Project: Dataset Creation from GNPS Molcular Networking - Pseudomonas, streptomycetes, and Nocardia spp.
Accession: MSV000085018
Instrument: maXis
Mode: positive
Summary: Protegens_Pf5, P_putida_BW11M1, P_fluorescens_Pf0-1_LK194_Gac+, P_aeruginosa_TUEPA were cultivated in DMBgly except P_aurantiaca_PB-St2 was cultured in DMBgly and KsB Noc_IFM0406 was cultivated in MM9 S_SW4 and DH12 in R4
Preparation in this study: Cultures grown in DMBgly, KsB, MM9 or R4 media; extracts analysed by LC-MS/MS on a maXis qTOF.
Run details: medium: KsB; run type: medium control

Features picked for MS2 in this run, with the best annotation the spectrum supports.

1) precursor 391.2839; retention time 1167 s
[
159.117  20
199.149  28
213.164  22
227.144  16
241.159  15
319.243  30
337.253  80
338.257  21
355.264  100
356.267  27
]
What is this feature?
The ion is C24H39O4+. Likely class: Steroids and steroid derivatives.
Fragment ions: 159.117 = C12H15+; 199.149 = C15H19+ (C9H20O4 lost); 213.164 = C16H21+ (C8H18O4 lost); 319.243 = C24H31+ (H8O4 lost); 337.253 = C24H33O+ (3 H2O lost); 355.264 = C24H35O2+ (2 H2O lost)

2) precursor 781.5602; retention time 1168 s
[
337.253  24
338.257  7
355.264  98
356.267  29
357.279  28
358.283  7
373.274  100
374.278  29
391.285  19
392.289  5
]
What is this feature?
The ion is C48H77O8+. Likely class: Steroids and steroid derivatives.
Fragment ions: 337.253 = C24H33O+; 355.264 = C24H35O2+; 357.279 = C24H37O2+; 373.274 = C24H37O3+; 391.285 = C24H39O4+

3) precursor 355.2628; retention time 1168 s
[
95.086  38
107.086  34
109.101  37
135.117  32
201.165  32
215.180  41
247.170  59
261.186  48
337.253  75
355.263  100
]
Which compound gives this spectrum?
The ion is C24H35O2+. Likely class: Steroids and steroid derivatives. May be an in-source fragment of 1.
Fragment ions: 95.086 = C7H11+; 107.086 = C8H11+; 109.101 = C8H13+; 135.117 = C10H15+; 201.165 = C15H21+ (C9H14O2 lost); 215.180 = C16H23+ (C8H12O2 lost); 247.170 = C16H23O2+ (C8H12 lost); 261.186 = C17H25O2+ (C7H10 lost); 337.253 = C24H33O+ (H2O lost); 355.263 = C24H35O2+ precursor

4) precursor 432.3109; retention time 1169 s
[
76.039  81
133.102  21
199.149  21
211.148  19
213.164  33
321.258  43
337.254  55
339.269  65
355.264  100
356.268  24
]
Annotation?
The ion is C26H42NO4+. Likely class: Steroids and steroid derivatives.
Fragment ions: 76.039 = C2H6NO2+; 133.102 = C10H13+; 199.149 = C15H19+; 211.148 = C16H19+; 213.164 = C16H21+; 321.258 = C24H33+ (C2H9NO4 lost); 337.254 = C24H33O+ (C2H9NO3 lost); 339.269 = C24H35O+ (C2H7NO3 lost); 355.264 = C24H35O2+ (C2H7NO2 lost)

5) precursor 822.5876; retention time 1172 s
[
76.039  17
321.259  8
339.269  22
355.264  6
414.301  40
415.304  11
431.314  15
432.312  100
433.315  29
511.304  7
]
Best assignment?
The ion is C50H80NO8+. Another ion of the same compound would help confirm this.
Fragment ions: 76.039 = C2H6NO2+; 321.259 = C24H33+; 339.269 = C24H35O+; 355.264 = C24H35O2+; 414.301 = C26H40NO3+; 432.312 = C26H42NO4+; 511.304 = C31H43O6+

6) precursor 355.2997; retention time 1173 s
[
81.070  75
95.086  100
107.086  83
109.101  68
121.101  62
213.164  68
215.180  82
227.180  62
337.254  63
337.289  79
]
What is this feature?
Tentative composition C25H39O+.
Fragment ions: 81.070 = C6H9+; 95.086 = C7H11+; 107.086 = C8H11+; 109.101 = C8H13+; 121.101 = C9H13+; 213.164 = C16H21+ (C9H18O lost); 215.180 = C16H23+ (C9H16O lost); 227.180 = C17H23+ (C8H16O lost); 337.289 = C25H37+ (H2O lost)

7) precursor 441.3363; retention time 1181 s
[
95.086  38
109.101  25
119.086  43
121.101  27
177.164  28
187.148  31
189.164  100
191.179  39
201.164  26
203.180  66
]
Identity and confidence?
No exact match. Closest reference: Oleanolic acid, CC1(C)CCC2(C(=O)O)CCC3(C)C(=CCC4C5(C)CCC(O)C(C)(C)C5CCC43C)C2C1 ([M+H-H2O]+ 439.3571), shifted by +1.9793 (+O -CH2). 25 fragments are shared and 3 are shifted. That gives C29H45O3+. The formula is firmer than the structure.
Fragment ions: 95.086 = C7H11+; 109.101 = C8H13+; 119.086 = C9H11+; 121.101 = C9H13+; 177.164 = C13H21+; 187.148 = C14H19+; 189.164 = C14H21+; 191.179 = C14H23+; 201.164 = C15H21+; 203.180 = C15H23+

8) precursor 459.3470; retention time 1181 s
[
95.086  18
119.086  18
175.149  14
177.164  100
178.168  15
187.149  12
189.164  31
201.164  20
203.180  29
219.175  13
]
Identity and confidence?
The ion is C29H47O4+. Likely class: Prenol lipids.
Fragment ions: 95.086 = C7H11+; 119.086 = C9H11+; 175.149 = C13H19+; 177.164 = C13H21+; 187.149 = C14H19+; 189.164 = C14H21+; 201.164 = C15H21+; 203.180 = C15H23+; 219.175 = C15H23O+

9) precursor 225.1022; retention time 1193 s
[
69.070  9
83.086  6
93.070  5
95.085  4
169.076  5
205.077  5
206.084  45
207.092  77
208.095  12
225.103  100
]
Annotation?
The ion is C14H13N2O+.
Fragment ions: 93.070 = C7H9+ (C7H4N2O lost); 169.076 = C11H9N2+ (C3H4O lost); 206.084 = C14H10N2+•; 207.092 = C14H11N2+ (H2O lost); 225.103 = C14H13N2O+ precursor

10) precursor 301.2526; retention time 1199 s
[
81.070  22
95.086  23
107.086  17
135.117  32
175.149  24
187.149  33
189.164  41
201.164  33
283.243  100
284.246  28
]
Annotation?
The ion is C21H33O+. Likely class: Steroids and steroid derivatives.
Fragment ions: 81.070 = C6H9+; 95.086 = C7H11+; 107.086 = C8H11+ (C13H22O lost); 135.117 = C10H15+ (C11H18O lost); 175.149 = C13H19+ (C8H14O lost); 187.149 = C14H19+ (C7H14O lost); 189.164 = C14H21+ (C7H12O lost); 201.164 = C15H21+ (C6H12O lost); 283.243 = C21H31+ (H2O lost)

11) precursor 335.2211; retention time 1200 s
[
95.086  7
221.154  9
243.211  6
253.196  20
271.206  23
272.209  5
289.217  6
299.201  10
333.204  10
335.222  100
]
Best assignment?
The ion is C20H31O4+.
Fragment ions: 95.086 = C7H11+; 221.154 = C14H21O2+ (C6H10O2 lost); 243.211 = C18H27+ (C2H4O4 lost); 253.196 = C19H25+ (CH6O4 lost); 271.206 = C19H27O+ (CH2O2 + H2O lost); 289.217 = C19H29O2+ (CH2O2 lost); 299.201 = C20H27O2+ (2 H2O lost); 335.222 = C20H31O4+ precursor

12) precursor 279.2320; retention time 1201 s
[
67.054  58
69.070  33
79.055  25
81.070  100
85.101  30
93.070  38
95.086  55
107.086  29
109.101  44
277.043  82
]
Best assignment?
The ion is C18H31O2+. Likely class: Fatty Acyls.
Fragment ions: 67.054 = C5H7+; 69.070 = C5H9+; 79.055 = C6H7+; 81.070 = C6H9+ (C12H22O2 lost); 85.101 = C6H13+ (C12H18O2 lost); 93.070 = C7H9+ (C11H22O2 lost); 95.086 = C7H11+ (C11H20O2 lost); 107.086 = C8H11+ (C10H20O2 lost); 109.101 = C8H13+ (C10H18O2 lost)

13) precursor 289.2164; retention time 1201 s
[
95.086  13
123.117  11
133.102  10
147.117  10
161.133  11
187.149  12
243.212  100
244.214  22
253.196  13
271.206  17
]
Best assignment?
The ion is C19H29O2+.
Fragment ions: 95.086 = C7H11+ (C12H18O2 lost); 123.117 = C9H15+ (C10H14O2 lost); 133.102 = C10H13+ (C9H16O2 lost); 147.117 = C11H15+ (C8H14O2 lost); 161.133 = C12H17+ (C7H12O2 lost); 187.149 = C14H19+ (C5H10O2 lost); 243.212 = C18H27+ (CH2O2 lost); 253.196 = C19H25+ (2 H2O lost); 271.206 = C19H27O+ (H2O lost)

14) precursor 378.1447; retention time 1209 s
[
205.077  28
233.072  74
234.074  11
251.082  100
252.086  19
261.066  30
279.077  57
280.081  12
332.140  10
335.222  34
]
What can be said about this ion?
Ion C21H20N3O4+, likely [M+H]+ of C21H19N3O4; structure open.
Structure candidates for C21H19N3O4 [M+H]+, most likely first: CC(C)C(NC(=O)c1cc2c([nH]c3ccccc32)c(-c2ccoc2)n1)C(=O)O (in silico), p=0.14; something else, p=0.86
Fragment ions: 205.077 = C14H9N2+ (C7H11NO4 lost); 233.072 = C15H9N2O+ (C6H11NO3 lost); 251.082 = C15H11N2O2+ (C6H9NO2 lost); 261.066 = C16H9N2O2+ (C5H11NO2 lost); 279.077 = C16H11N2O3+ (C5H9NO lost); 332.140 = C20H18N3O2+ (CH2O2 lost)

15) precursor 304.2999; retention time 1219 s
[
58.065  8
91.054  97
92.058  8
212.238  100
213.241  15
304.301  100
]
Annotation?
[M]+ of C21H38N: Benzododecinium, CCCCCCCCCCCC[N+](C)(C)Cc1ccccc1, or an isomer much like it. Likely class: Benzene and substituted derivatives.
Structure candidates for C21H38N [M]+, most likely first: Benzododecinium, CCCCCCCCCCCC[N+](C)(C)Cc1ccccc1, p=0.94; something else, p=0.06
Fragment ions: 58.065 = C3H8N+; 91.054 = C7H7+; 212.238 = C14H30N+ (C7H8 lost); 304.301 = C21H38N+ precursor

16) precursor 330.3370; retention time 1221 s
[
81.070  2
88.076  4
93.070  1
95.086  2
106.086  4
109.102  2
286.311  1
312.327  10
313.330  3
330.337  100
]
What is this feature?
The ion is C20H44NO2+.
Fragment ions: 81.070 = C6H9+; 93.070 = C7H9+; 95.086 = C7H11+; 109.102 = C8H13+; 286.311 = C18H40NO+ (C2H4O lost); 312.327 = C20H42NO+ (H2O lost); 330.337 = C20H44NO2+ precursor

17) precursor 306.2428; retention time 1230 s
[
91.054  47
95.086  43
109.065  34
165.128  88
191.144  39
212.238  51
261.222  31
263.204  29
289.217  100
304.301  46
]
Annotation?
Tentative composition C19H32NO2+.
Fragment ions: 91.054 = C7H7+; 95.086 = C7H11+; 109.065 = C7H9O+ (C12H23NO lost); 165.128 = C11H17O+ (C8H15NO lost); 191.144 = C13H19O+ (C6H13NO lost); 261.222 = C18H29O+ (CH3NO lost); 289.217 = C19H29O2+ (NH3 lost)

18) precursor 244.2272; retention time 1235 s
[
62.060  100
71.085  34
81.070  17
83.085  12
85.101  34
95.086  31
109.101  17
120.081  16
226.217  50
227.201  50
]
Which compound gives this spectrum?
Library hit: N-lauroylethanolamine; C14H29NO2; [M+H]+; CCCCCCCCCCCC(=O)NCCO. The spectrum does not place double bonds or branches. Compound class: Organonitrogen compounds.
Fragment ions: 62.060 = C2H8NO+ (C12H22O lost); 71.085 = C5H11+ (C9H19NO2 lost); 81.070 = C6H9+ (C8H21NO2 lost); 83.085 = C6H11+ (C8H19NO2 lost); 85.101 = C6H13+ (C8H17NO2 lost); 95.086 = C7H11+ (C7H19NO2 lost); 109.101 = C8H13+ (C6H17NO2 lost); 226.217 = C14H28NO+ (H2O lost); 227.201 = C14H27O2+ (NH3 lost)

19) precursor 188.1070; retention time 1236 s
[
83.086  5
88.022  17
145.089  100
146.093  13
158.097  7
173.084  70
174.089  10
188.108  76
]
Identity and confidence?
The ion is C12H14NO+.
Fragment ions: 83.086 = C6H11+ (C6H3NO lost); 145.089 = C10H11N+•; 158.097 = C11H12N+ (CH2O lost); 173.084 = C11H11NO+•; 188.108 = C12H14NO+ precursor

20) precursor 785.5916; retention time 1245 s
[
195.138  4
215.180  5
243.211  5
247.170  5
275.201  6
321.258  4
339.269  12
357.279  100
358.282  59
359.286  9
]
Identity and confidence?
The ion is C48H81O8+. Likely class: Steroids and steroid derivatives.
Structure candidates for C24H40O4 [2M+H]+, most likely first: Deoxycholic acid, CC(CCC(=O)O)C1CCC2C3CCC4CC(O)CCC4(C)C3CC(O)C12C, p=0.30; ChenoDeoxyCholic acid, CC(CCC(=O)O)C1CCC2C3C(O)CC4CC(O)CCC4(C)C3CCC12C, p=0.13; Hyodeoxycholic acid, CC(CCC(=O)O)C1CCC2C3CC(O)C4CC(O)CCC4(C)C3CCC12C, p=0.05; CC(CCC(=O)O)C1CCC2C3CCC4CC(O)CCC4(C)C3C(O)CC12C, p=0.04; 1beta,3alpha-Dihydroxy-5beta-cholan-24-oic Acid, CC(CCC(=O)O)C1CCC2C3CCC4CC(O)CC(O)C4(C)C3CCC12C, p=0.03; something else, p=0.45
Fragment ions: 195.138 = C12H19O2+; 215.180 = C16H23+; 243.211 = C18H27+; 247.170 = C16H23O2+; 275.201 = C18H27O2+; 321.258 = C24H33+; 339.269 = C24H35O+; 357.279 = C24H37O2+

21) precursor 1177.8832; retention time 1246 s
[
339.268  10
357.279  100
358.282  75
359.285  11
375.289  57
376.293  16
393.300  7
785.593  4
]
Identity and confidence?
Unknown.

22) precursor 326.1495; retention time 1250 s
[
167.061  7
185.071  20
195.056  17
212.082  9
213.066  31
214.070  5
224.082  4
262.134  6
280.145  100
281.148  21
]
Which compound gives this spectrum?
Ion C18H20N3O3+, likely [M+H]+ of C18H19N3O3; structure open. Likely class: Carboxylic acids and derivatives.
Structure candidates for C18H19N3O3 [M+H]+, most likely first: CC(C)CC(NC(=O)c1cc2c(cn1)[nH]c1ccccc12)C(=O)O, p=0.51; CCC(C)C(NC(=O)c1cc2c(cn1)[nH]c1ccccc12)C(=O)O, p=0.07; something else, p=0.42
Fragment ions: 167.061 = C11H7N2+ (C7H13NO3 lost); 185.071 = C11H9N2O+ (C7H11NO2 lost); 195.056 = C12H7N2O+ (C6H13NO2 lost); 212.082 = C12H10N3O+ (C6H10O2 lost); 213.066 = C12H9N2O2+ (C6H11NO lost); 224.082 = C13H10N3O+ (C5H10O2 lost); 262.134 = C17H16N3+ (CH2O2 + H2O lost); 280.145 = C17H18N3O+ (CH2O2 lost)

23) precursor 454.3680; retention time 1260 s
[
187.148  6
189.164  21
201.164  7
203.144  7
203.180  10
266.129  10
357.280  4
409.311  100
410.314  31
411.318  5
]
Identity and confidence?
No annotation.

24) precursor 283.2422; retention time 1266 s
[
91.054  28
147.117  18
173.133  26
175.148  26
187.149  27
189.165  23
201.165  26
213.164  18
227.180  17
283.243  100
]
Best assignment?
The ion is C21H31+.
Structure candidates for C21H34O2 [M+H-2H2O]+, most likely first: C=CC1CCC2C3C(O)CC4CC(O)CCC4(C)C3CCC12C, p=0.15; C=CC1CCC2C3CCC4CC(O)CCC4(C)C3CC(O)C12C, p=0.09; something else, p=0.76
Fragment ions: 91.054 = C7H7+ (C14H24 lost); 147.117 = C11H15+ (C10H16 lost); 173.133 = C13H17+ (C8H14 lost); 175.148 = C13H19+ (C8H12 lost); 187.149 = C14H19+ (C7H12 lost); 189.165 = C14H21+ (C7H10 lost); 201.165 = C15H21+ (C6H10 lost); 213.164 = C16H21+ (C5H10 lost); 227.180 = C17H23+ (C4H8 lost); 283.243 = C21H31+ precursor

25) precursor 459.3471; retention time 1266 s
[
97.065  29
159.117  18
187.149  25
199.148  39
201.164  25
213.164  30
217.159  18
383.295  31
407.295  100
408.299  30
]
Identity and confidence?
The ion is C29H47O4+.
Fragment ions: 97.065 = C6H9O+; 159.117 = C12H15+; 187.149 = C14H19+; 199.148 = C15H19+; 201.164 = C15H21+; 213.164 = C16H21+; 217.159 = C15H21O+; 383.295 = C26H39O2+ (C3H8O2 lost); 407.295 = C28H39O2+ (CH8O2 lost)

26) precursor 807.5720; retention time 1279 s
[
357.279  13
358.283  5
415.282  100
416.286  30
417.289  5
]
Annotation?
The ion is C48H80NaO8+. Likely class: Steroids and steroid derivatives.
Fragment ions: 357.279 = C24H37O2+; 415.282 = C24H40NaO4+

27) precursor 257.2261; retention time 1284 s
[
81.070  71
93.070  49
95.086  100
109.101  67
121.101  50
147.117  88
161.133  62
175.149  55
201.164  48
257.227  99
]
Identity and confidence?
The ion is C19H29+. Likely class: Steroids and steroid derivatives.
Structure candidates, most likely first: Androstane-3,17-diol, CC12CCC3C(CCC4CC(O)CCC43C)C1CCC2O as [M+H-2H2O]+, p=0.08; CC12CCCC1C1CC=C3CC(O)CCC3(C)C1CC2 as [M+H-H2O]+, p=0.08; CC12CCCC=C1CCC1C2CCC2(C)C(O)CCC12 as [M+H-H2O]+, p=0.08; something else, p=0.76
Fragment ions: 81.070 = C6H9+ (C13H20 lost); 93.070 = C7H9+ (C12H20 lost); 95.086 = C7H11+ (C12H18 lost); 109.101 = C8H13+ (C11H16 lost); 121.101 = C9H13+ (C10H16 lost); 147.117 = C11H15+ (C8H14 lost); 161.133 = C12H17+ (C7H12 lost); 175.149 = C13H19+ (C6H10 lost); 201.164 = C15H21+ (C4H8 lost); 257.227 = C19H29+ precursor

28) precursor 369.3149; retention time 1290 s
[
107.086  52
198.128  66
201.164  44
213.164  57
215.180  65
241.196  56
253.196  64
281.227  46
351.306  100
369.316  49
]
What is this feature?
The ion is C26H41O+.
Fragment ions: 107.086 = C8H11+; 201.164 = C15H21+ (C11H20O lost); 213.164 = C16H21+ (C10H20O lost); 215.180 = C16H23+ (C10H18O lost); 241.196 = C18H25+ (C8H16O lost); 253.196 = C19H25+ (C7H16O lost); 281.227 = C21H29+ (C5H12O lost); 351.306 = C26H39+ (H2O lost); 369.316 = C26H41O+ precursor

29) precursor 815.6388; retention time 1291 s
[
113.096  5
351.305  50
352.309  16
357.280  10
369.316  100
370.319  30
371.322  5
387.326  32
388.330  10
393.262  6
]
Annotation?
Not annotated.

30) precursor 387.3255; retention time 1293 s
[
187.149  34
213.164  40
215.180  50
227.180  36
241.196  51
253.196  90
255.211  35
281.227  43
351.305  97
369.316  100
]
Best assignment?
The ion is C26H43O2+. Likely class: Steroids and steroid derivatives. May be an in-source fragment of 29.
Fragment ions: 187.149 = C14H19+; 213.164 = C16H21+ (C10H22O2 lost); 215.180 = C16H23+ (C10H20O2 lost); 227.180 = C17H23+ (C9H20O2 lost); 241.196 = C18H25+ (C8H18O2 lost); 255.211 = C19H27+ (C7H16O2 lost); 351.305 = C26H39+ (2 H2O lost); 369.316 = C26H41O+ (H2O lost)
